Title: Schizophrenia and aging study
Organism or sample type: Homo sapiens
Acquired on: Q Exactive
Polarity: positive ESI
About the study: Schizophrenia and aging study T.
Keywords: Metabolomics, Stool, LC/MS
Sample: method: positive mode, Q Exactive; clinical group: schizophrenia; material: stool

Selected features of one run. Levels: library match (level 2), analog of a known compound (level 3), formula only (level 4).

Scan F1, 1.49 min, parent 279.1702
- 80.9479[32]
- 81.0335[48] C5H5O+
- 90.0550[38] C3H8NO2+
- 90.9765[35]
- 96.0443[125] C5H6NO+
- 101.0597[37] C5H9O2+
- 110.0602[55] C6H8NO+
- 120.0809[44] C8H10N+
- 121.0887[68] C8H11N+•
- 149.0233[62] C8H5O3+
- 166.0863[209] C9H12NO2+
- 233.1647[165] C14H21N2O+ (CH2O2 lost)
- 256.7627[26]
- 279.1702[999] C15H23N2O3+ (precursor)
Which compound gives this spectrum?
Likely formula C15H22N2O3 ([M+H]+, ion C15H23N2O3+). (p = 0.80)

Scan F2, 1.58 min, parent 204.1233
- 81.0699[173] C6H9+
- 90.9765[205]
- 109.0648[999] C7H9O+ (C2H9NO3 lost)
- 110.0683[114]
- 111.0442[90] C6H7O2+ (C3H11NO2 lost)
- 123.0805[144] C8H11O+ (CH7NO3 lost)
- 128.9510[166]
- 132.0810[72]
- 141.0911[149] C8H13O2+ (CH5NO2 lost)
- 163.9402[154]
- 169.0859[763] C9H13O3+ (H2O + NH3 lost)
- 181.9507[78]
- 194.7938[76]
- 204.1225[109] C9H18NO4+ (precursor)
What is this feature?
Likely formula C9H14O4 ([M+NH4]+, ion C9H18NO4+). (p = 0.96).
Chance of each structure for C9H14O4 [M+NH4]+: 0.35 1,1-Cyclopentanediacetic acid, O=C(O)CC1(CC(=O)O)CCCC1; 0.65 none of these

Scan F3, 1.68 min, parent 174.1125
- 55.0183[99] C3H3O+
- 69.0701[88] C5H9+
- 87.0441[87] C4H7O2+ (C4H9NO lost)
- 95.0855[91] C7H11+ (CH5NO3 lost)
- 97.0648[103] C6H9O+ (C2H7NO2 lost)
- 100.1121[155] C6H14N+ (C2H2O3 lost)
- 106.9920[297]
- 115.0390[498] C5H7O3+ (C3H9N lost)
- 125.0027[424]
- 128.1434[117]
- 156.1019[999] C8H14NO2+ (H2O lost)
- 157.1052[100]
- 158.0026[209]
- 174.1123[150] C8H16NO3+ (precursor)
Identity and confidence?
Ion formula C8H16NO3+; adduct and structure open. (p = 0.95)

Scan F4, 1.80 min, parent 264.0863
- 81.0339[45] C5H5O+
- 99.9969[42]
- 105.0336[107] C7H5O+
- 177.0549[54] C10H9O3+ (C3H5NO2 lost)
- 192.0339[114]
- 204.0655[999] C11H10NO3+ (C2H4O2 lost)
- 205.0691[137]
- 210.0438[85]
- 236.0232[140]
- 246.0750[184]
- 247.0804[48]
- 254.0337[84]
- 264.0863[196] C13H14NO5+ (precursor)
Identity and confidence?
Ion formula C13H14NO5+; adduct and structure open. (p = 0.94)

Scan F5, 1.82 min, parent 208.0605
- 162.0548[999] C9H8NO2+ (CH2O2 lost)
- 163.0581[111]
- 208.0605[202] C10H10NO4+ (precursor)
What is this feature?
Likely formula C10H9NO4 ([M+H]+, ion C10H10NO4+). (p = 0.92)

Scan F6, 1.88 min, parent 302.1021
- 89.0597[44] C4H9O2+
- 133.0860[22]
- 257.0809[39] C15H13O4+ (CH3NO lost)
- 284.0916[468] C16H14NO4+ (H2O lost)
- 285.0953[104]
- 302.1021[999] C16H16NO5+ (precursor)
What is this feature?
Likely formula C16H15NO5 ([M+H]+, ion C16H16NO5+). (p = 0.91)

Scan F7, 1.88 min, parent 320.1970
- 84.0808[242] C5H10N+
- 85.0398[89] C3H5N2O+
- 86.0965[188] C5H12N+
- 96.0443[75] C5H6NO+
- 105.0336[120] C7H5O+
- 113.0346[64] C4H5N2O2+
- 113.1074[48] C6H13N2+
- 141.1025[182] C7H13N2O+
- 152.1436[51] C10H18N+
- 197.1651[272] C11H21N2O+
- 225.1597[735] C12H21N2O2+ (C5H5NO lost)
- 226.1630[96]
- 252.0244[59]
- 320.1971[999] C17H26N3O3+ (precursor)
What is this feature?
Ion formula C17H26N3O3+; adduct and structure open. (p = 0.95)

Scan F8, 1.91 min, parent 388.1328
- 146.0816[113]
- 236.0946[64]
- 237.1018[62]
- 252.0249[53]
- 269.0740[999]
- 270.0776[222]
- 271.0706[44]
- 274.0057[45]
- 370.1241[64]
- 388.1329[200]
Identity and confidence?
Unassigned.

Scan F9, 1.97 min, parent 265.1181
- 83.0604[46] C4H7N2+
- 84.0444[186] C4H6NO+
- 91.0541[137] C7H7+ benzyl/tropylium
- 129.0659[127] C5H9N2O2+
- 130.0500[999] C5H8NO3+ (piece *C(CCC(=N)O)C(=O)O)
- 131.0533[59]
- 136.0758[164] C8H10NO+ (piece *N=C(O)Cc1ccccc1)
- 147.0764[122] C5H11N2O3+
Best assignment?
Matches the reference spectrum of Phenylacetylglutamine. Formula C13H16N2O4, ion [M+H]+, structure N=C(O)CCC(N=C(O)Cc1ccccc1)C(=O)O. (Carboxylic acids and derivatives)

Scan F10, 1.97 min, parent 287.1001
- 90.9765[28]
- 123.0529[117] C4H8N2NaO+
- 128.1071[26] C7H14NO+
- 150.0913[35] C9H12NO+
- 151.0478[53] C5H8N2NaO2+
- 152.0319[68] C5H7NNaO3+
- 169.0583[53] C5H10N2NaO3+
- 242.0787[38] C12H13NNaO3+ (CH3NO lost)
- 264.0170[21]
- 270.0735[176] C13H13NNaO4+ (NH3 lost)
- 270.1118[13]
- 271.0780[39]
- 282.0278[20]
- 287.0999[999] C13H16N2NaO4+ (precursor)
What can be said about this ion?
[M+Na]+ of C13H16N2O4: Phenylacetylglutamine, NC(=O)CCC(NC(=O)Cc1ccccc1)C(=O)O. (p = 0.94).
Chance of each structure for C13H16N2O4 [M+Na]+: 0.94 Phenylacetylglutamine, NC(=O)CCC(NC(=O)Cc1ccccc1)C(=O)O; 0.06 none of these

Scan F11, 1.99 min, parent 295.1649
- 55.0546[42] C4H7+
- 72.0810[297] C4H10N+
- 83.0492[44] C5H7O+
- 96.0443[766] C5H6NO+
- 97.0477[48]
- 98.0600[100] C5H8NO+
- 116.0707[275] C5H10NO2+
- 118.0861[105] C5H12NO2+
- 136.0759[177] C8H10NO+
- 139.0392[143] C7H7O3+
- 154.1227[78] C9H16NO+
- 163.0388[96] C9H7O3+
- 181.0496[77] C9H9O4+
- 295.1649[999] C15H23N2O4+ (precursor)
What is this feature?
Ion formula probably C15H23N2O4+. (p = 0.78)

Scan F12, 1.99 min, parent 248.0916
- 58.0656[323] C3H8N+
- 81.0336[55] C5H5O+
- 84.0444[443] C4H6NO+
- 91.0542[225] C7H7+
- 100.0758[62] C5H10NO+
- 102.0550[162] C4H8NO2+
- 124.0872[196]
- 130.0501[999] C5H8NO3+
- 131.0533[57]
- 136.0760[229] C8H10NO+
- 144.1021[90]
- 224.9272[126]
- 231.1129[60]
- 248.0915[139] C13H14NO4+ (precursor)
Annotation?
Ion formula C13H14NO4+; adduct and structure open. Class: Carboxylic acids and derivatives. (p = 0.97).
Chance of each structure: 0.30 N-Phenylacetylglutamic acid, O=C(O)CCC(NC(=O)Cc1ccccc1)C(=O)O as [M+H-H2O]+; 0.04 5-oxo-1-(2-phenylacetyl)pyrrolidine-2-carboxylic acid, O=C(O)C1CCC(=O)N1C(=O)Cc1ccccc1 as [M+H]+; 0.03 N-(2,6-dioxooxan-3-yl)-2-phenylacetamide, O=C(Cc1ccccc1)NC1CCC(=O)OC1=O as [M+H]+; 0.63 none of these

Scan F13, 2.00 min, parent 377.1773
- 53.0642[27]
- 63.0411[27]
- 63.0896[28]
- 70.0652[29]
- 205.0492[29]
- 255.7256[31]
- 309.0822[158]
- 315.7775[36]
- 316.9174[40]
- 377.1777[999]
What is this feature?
Unknown.

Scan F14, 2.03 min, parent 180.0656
- 70.9420[50]
- 91.0541[67] C7H7+ (C2H3NO3 lost)
- 95.0491[43] C6H7O+ (C3H3NO2 lost)
- 105.0335[999] C7H5O+ (C2H5NO2 lost)
- 106.0368[50]
- 111.9684[469]
- 123.0806[40]
- 129.9792[105]
- 139.0392[56] C7H7O3+ (C2H3N lost)
- 139.9635[98]
- 157.9738[70]
- 174.9850[65]
- 180.0656[61] C9H10NO3+ (precursor)
Best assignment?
Ion formula C9H10NO3+; adduct and structure open. Class: Benzene and substituted derivatives. (p = 1.00)

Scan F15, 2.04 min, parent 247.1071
- 58.0656[523] C3H8N+
- 84.0444[866] C4H6NO+
- 91.0542[460] C7H7+
- 101.0600[93] C5H9O2+
- 102.0551[158] C4H8NO2+
- 124.0871[688]
- 125.0907[78]
- 130.0501[999] C5H8NO3+
- 136.0759[414] C8H10NO+
- 137.0794[73]
- 147.0921[136] C9H11N2+
- 149.0713[182] C8H9N2O+ (C5H6O2 lost)
- 224.9280[186]
- 247.1079[190] C13H15N2O3+ (precursor)
Identity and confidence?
Ion formula C13H15N2O3+; adduct and structure open. Class: Carboxylic acids and derivatives. (p = 0.94).
Chance of each structure: 0.30 Phenylacetylglutamine, NC(=O)CCC(NC(=O)Cc1ccccc1)C(=O)O as [M+H-H2O]+; 0.10 Antineoplaston A10, O=C1CCC(NC(=O)Cc2ccccc2)C(=O)N1 as [M+H]+; 0.05 O=C1CCC(NC(=O)C2=CC=CCC=C2)C(=O)N1 as [M+H]+; 0.55 none of these

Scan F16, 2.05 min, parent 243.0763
- 84.0444[30] C4H6NO+
- 86.0964[76]
- 130.0500[32]
- 197.0712[33] C12H9N2O+ (CH2O2 lost)
- 197.1286[39]
- 215.0815[744] C12H11N2O2+ (CO lost)
- 216.0848[115]
- 225.1229[33]
- 243.0762[999] C13H11N2O3+ (precursor)
What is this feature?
Likely formula C13H10N2O3 ([M+H]+, ion C13H11N2O3+). (p = 0.99)

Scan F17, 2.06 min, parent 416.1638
- 158.1176[95] C8H16NO2+
- 242.0271[51] C13H8NO2S+
- 252.0891[119] C15H12N2O2+•
- 253.0959[61]
- 285.0691[999] C15H13N2O2S+
- 286.0724[213]
- 311.0848[103] C17H15N2O2S+
- 416.1633[329] C21H26N3O4S+ (precursor)
What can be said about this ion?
Likely formula C21H25N3O4S ([M+H]+, ion C21H26N3O4S+). Class: Benzothiazepines. (p = 0.96).
Chance of each structure for C21H25N3O4S [M+H]+: 0.46 O=S1(=O)c2ccccc2N=C(N2CCN(CCOCCO)CC2)c2ccccc21; 0.07 O=S1c2cc(O)ccc2N=C(N2CCN(CCOCCO)CC2)c2ccccc21; 0.47 none of these

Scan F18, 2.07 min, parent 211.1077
- 81.0336[144] C5H5O+
- 101.0597[65] C5H9O2+
- 106.0652[63] C7H8N+
- 114.0550[59] C5H8NO2+ (C5H7NO lost)
- 150.0914[999] C9H12NO+ (CH3NO2 lost)
- 151.0947[85]
- 165.1023[65] C9H13N2O+ (CH2O2 lost)
- 168.1019[223] C9H14NO2+ (HNCO lost)
- 176.0706[274] C10H10NO2+ (H2O + NH3 lost)
- 193.0977[111] C10H13N2O2+ (H2O lost)
- 193.1337[112]
- 194.0815[181] C10H12NO3+ (NH3 lost)
- 194.1291[353]
- 211.1077[171] C10H15N2O3+ (precursor)
Annotation?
Likely formula C10H14N2O3 ([M+H]+, ion C10H15N2O3+). (p = 0.97).
Chance of each structure for C10H14N2O3 [M+H]+: 0.10 NC(=O)c1ccn(CCCCC(=O)O)c1 (in silico); 0.90 none of these

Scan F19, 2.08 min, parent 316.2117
- 62.0604[51] C2H8NO+
- 81.0699[44] C6H9+
- 102.0913[999] C5H12NO+
- 103.0946[60]
- 115.0390[40] C5H7O3+
- 123.1169[206] C9H15+
- 316.2116[452] C16H30NO5+ (precursor)
Which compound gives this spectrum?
Likely formula C16H29NO5 ([M+H]+, ion C16H30NO5+). Class: Fatty Acyls. (p = 0.92).
Chance of each structure for C16H29NO5 [M+H]+: 0.11 COC(=O)CCC(=O)OCCN1C(C)(C)CC(O)CC1(C)C; 0.03 CC1(C)CC(OC(=O)CCCC(=O)O)CC(C)(C)N1CCO (in silico); 0.03 COC(=O)CCC(=O)OC1CC(C)(C)N(CCO)C(C)(C)C1 (in silico); 0.83 none of these

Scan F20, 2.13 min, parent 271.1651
- 81.0335[48] C5H5O+
- 84.9597[19]
- 94.0651[24] C6H8N+
- 100.0757[21] C5H10NO+
- 101.0596[21] C5H9O2+
- 103.0755[16] C5H11O2+
- 126.0913[34] C7H12NO+
- 136.0760[91] C8H10NO+
- 144.1019[36] C7H14NO2+
- 152.0706[17] C8H10NO2+
- 154.0862[41] C8H12NO2+
- 192.9109[24]
- 248.9007[22]
- 271.1649[999] C13H23N2O4+ (precursor)
What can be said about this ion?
Ion formula probably C13H23N2O4+. (p = 0.80)

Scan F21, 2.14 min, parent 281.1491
- 69.0701[89] C5H9+
- 84.0807[60] C5H10N+
- 86.0965[61] C5H12N+
- 89.0597[102]
- 96.0444[271] C5H6NO+
- 107.0493[82] C7H7O+
- 136.0756[62] C8H10NO+
- 158.1175[89] C8H16NO2+
- 187.0872[65] C11H11N2O+ (C3H10O3 lost)
- 205.0495[62]
- 235.1076[88] C12H15N2O3+ (C2H6O lost)
- 235.1436[99] C13H19N2O2+ (CH2O2 lost)
- 263.1389[111] C14H19N2O3+ (H2O lost)
- 281.1491[999] C14H21N2O4+ (precursor)
What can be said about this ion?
Likely formula C14H20N2O4 ([M+H]+, ion C14H21N2O4+). (p = 0.84)

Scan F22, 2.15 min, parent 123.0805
- 56.9652[86]
- 67.0545[39] C5H7+ (C3H4O lost)
- 70.0128[106]
- 79.0180[363] C5H3O+ (C3H8 lost)
- 79.0543[37] C6H7+ (C2H4O lost)
- 82.0139[25]
- 88.0231[180]
- 95.0491[57] C6H7O+ (C2H4 lost)
- 95.0854[62] C7H11+ (CO lost)
- 96.0443[33]
- 96.0807[19]
- 97.0075[25]
- 100.0243[80]
- 123.0805[999] C8H11O+ (precursor)
Identity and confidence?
Likely formula C8H10O ([M+H]+, ion C8H11O+). (p = 0.96)

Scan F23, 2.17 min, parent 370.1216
- 84.0808[180] C5H10N+
- 208.0997[33]
- 226.0318[262] C13H8NOS+
- 227.0353[36]
- 236.0941[86] C15H12N2O+•
- 237.1023[74] C15H13N2O+
- 269.0740[669] C15H13N2OS+
- 270.0775[121]
- 295.0896[82] C17H15N2OS+ (C2H5NO2 lost)
- 370.1216[999] C19H20N3O3S+ (precursor)
Which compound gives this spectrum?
Likely formula C19H19N3O3S ([M+H]+, ion C19H20N3O3S+). Class: Benzothiazepines. (p = 0.96).
Chance of each structure for C19H19N3O3S [M+H]+: 0.20 O=C(O)CN1CCN(C2=Nc3ccc(O)cc3Sc3ccccc32)CC1 (in silico); 0.80 none of these

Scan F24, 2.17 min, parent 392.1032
- 57.0703[98] C4H9+
- 71.0858[118] C5H11+
- 149.0233[999] C8H5O3+
- 150.0267[124]
- 167.0339[76]
- 269.0742[89] C15H13N2OS+
- 295.0897[48] C17H15N2OS+ (C2H4NNaO2 lost)
- 348.1136[61] C18H19N3NaOS+ (CO2 lost)
- 392.1038[439] C19H19N3NaO3S+ (precursor)
What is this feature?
Likely formula C19H19N3O3S ([M+Na]+, ion C19H19N3NaO3S+). Class: Benzothiazepines. This ion alone may not settle the call. (p = 0.91)

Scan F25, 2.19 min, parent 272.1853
- 58.0655[999] C3H8N+
- 59.0688[47]
- 81.0699[72] C6H9+
- 84.0809[65] C5H10N+
- 115.0390[58] C5H7O3+
- 123.1169[238] C9H15+
- 140.1435[96] C9H18N+
- 272.1854[965] C14H26NO4+ (precursor)
What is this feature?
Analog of 2,2,6,6-Tetramethyl-4-piperidinyl methacrylate (C=C(C)C(=O)OC1CC(C)(C)NC(C)(C)C1); mass difference +46.0055, +CH2O2. That gives C14H25NO4 ([M+H]+). The link is tentative.

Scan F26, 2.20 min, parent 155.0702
- 67.0545[89] C5H7+ (C3H4O3 lost)
- 72.9373[202]
- 81.0335[242] C5H5O+ (C3H6O2 lost)
- 90.9475[57]
- 95.0854[209]
- 97.0647[108] C6H9O+ (C2H2O2 lost)
- 109.0648[207] C7H9O+ (CH2O2 lost)
- 111.0804[60] C7H11O+ (CO2 lost)
- 113.9637[508]
- 131.9744[136]
- 137.0599[999] C8H9O2+ (H2O lost)
- 138.0632[102]
- 139.0755[226]
- 155.0703[101] C8H11O3+ (precursor)
Annotation?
Likely formula C8H10O3 ([M+H]+, ion C8H11O3+). (p = 0.94)

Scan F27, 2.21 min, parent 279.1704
- 81.0335[24] C5H5O+
- 96.0443[54] C5H6NO+
- 121.0886[32] C8H11N+•
- 139.0391[41] C7H7O3+
- 148.0759[24] C9H10NO+
- 149.0232[20] C8H5O3+
- 163.0388[38] C9H7O3+
- 166.0862[129] C9H12NO2+
- 180.1019[46] C10H14NO2+ (C5H9NO lost)
- 181.0497[20]
- 233.1645[133] C14H21N2O+ (CH2O2 lost)
- 262.1067[24]
- 262.1436[21] C15H20NO3+ (NH3 lost)
- 279.1700[999] C15H23N2O3+ (precursor)
Best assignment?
Ion formula C15H23N2O3+; adduct and structure open. (p = 0.99)

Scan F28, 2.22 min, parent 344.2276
- 89.0596[999] C4H9O2+ (piece *CCOCCO)
- 133.0860[574] C6H13O3+ (piece *CCOCCOCCO)
- 177.1122[100] C8H17O4+ (piece *CCOCCOCCOCCO)
- 194.1175[43]
- 327.2009[163] C14H31O8+ (NH3 lost)
What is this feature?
[M+NH4]+ of C14H30O8: heptaethylene glycol, OCCOCCOCCOCCOCCOCCOCCO. Class: Organooxygen compounds. (p = 0.96).
Chance of each structure for C14H30O8 [M+NH4]+: 0.96 heptaethylene glycol, OCCOCCOCCOCCOCCOCCOCCO; 0.04 none of these

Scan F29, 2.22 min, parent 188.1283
- 69.0702[77] C5H9+
- 83.0855[78] C6H11+
- 95.0854[80] C7H11+ (C2H7NO3 lost)
- 96.0443[85] C5H6NO+ (C4H12O2 lost)
- 96.0807[50] C6H10N+ (C3H8O3 lost)
- 110.0601[227] C6H8NO+ (C3H10O2 lost)
- 110.0965[509] C7H12N+ (C2H6O3 lost)
- 111.0804[64] C7H11O+ (C2H7NO2 lost)
- 138.0916[999] C8H12NO+ (CH6O2 lost)
- 139.0948[100]
- 140.1072[145] C8H14NO+ (CH4O2 lost)
- 156.1019[537] C8H14NO2+ (CH4O lost)
- 170.1176[571] C9H16NO2+ (H2O lost)
- 171.1209[68]
Which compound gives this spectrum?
Likely formula C9H17NO3 ([M+H]+, ion C9H18NO3+). (p = 0.99)

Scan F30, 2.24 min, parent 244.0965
- 79.0543[54] C6H7+
- 86.0964[112]
- 96.0443[682] C5H6NO+
- 97.0477[39]
- 103.0542[400] C8H7+
- 104.0576[38]
- 107.0491[246] C7H7O+
- 121.0648[49] C8H9O+
- 131.0493[512] C9H7O+
- 132.0527[61]
- 132.1019[30]
- 149.0598[70] C9H9O2+ (C5H5NO lost)
- 197.1282[35]
- 244.0966[999] C14H14NO3+ (precursor)
Which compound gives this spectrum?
Ion formula C14H14NO3+; adduct and structure open. (p = 0.94).
Chance of each structure for C14H14NO3 [M]+: 0.30 2-(3-hydroxypyridin-1-ium-1-yl)-3-phenylpropanoate, O=C(O)C(Cc1ccccc1)[n+]1cccc(O)c1; 0.70 none of these
